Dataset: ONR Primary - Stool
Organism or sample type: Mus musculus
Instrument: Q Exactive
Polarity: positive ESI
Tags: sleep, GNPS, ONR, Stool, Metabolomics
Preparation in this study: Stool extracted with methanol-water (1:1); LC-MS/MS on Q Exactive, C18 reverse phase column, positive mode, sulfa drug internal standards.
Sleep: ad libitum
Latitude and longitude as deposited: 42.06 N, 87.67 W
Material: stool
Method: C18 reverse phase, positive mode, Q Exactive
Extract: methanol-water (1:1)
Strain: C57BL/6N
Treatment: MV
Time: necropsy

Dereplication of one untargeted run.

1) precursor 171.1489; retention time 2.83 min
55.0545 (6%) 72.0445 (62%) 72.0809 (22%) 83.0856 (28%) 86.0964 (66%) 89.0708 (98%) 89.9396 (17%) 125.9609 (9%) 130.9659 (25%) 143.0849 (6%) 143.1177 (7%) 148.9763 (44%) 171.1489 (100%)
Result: C9H19N2O+; most likely C9H18N2O as [M+H]+. No structure assigned.
Peaks:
  55.0545: C4H7+ (loss of C5H12N2O)
  72.0445: C3H6NO+ (loss of C6H13N)
  72.0809: C4H10N+ (loss of C5H9NO)
  83.0856: C6H11+ (loss of C3H8N2O)
  86.0964: C5H12N+ (loss of C4H7NO)
  89.0708: C3H9N2O+ (loss of C6H10)
  143.1177: C7H15N2O+ (loss of C2H4)
  171.1489: precursor

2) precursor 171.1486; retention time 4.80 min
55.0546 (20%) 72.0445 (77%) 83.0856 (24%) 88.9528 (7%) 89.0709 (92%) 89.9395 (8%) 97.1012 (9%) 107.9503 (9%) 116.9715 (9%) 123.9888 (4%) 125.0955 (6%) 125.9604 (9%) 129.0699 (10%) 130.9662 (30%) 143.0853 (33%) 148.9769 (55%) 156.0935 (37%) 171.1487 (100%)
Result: C9H19N2O+; most likely C9H18N2O as [M+H]+. No structure assigned.
Peaks:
  55.0546: C4H7+ (loss of C5H12N2O)
  72.0445: C3H6NO+ (loss of C6H13N)
  83.0856: C6H11+ (loss of C3H8N2O)
  89.0709: C3H9N2O+ (loss of C6H10)
  97.1012: C7H13+ (loss of C2H6N2O)
  125.0955: C8H13O+ (loss of CH6N2)
  171.1487: precursor
Candidates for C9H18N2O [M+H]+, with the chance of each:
  3-Cyclohexyl-1,1-dimethylurea, CN(C)C(=O)NC1CCCCC1 (0.27)
  other (0.73)

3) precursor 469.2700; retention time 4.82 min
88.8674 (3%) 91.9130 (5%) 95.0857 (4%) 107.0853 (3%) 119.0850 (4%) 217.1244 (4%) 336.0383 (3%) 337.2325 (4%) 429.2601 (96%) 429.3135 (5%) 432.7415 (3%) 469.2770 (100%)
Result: Not annotated.
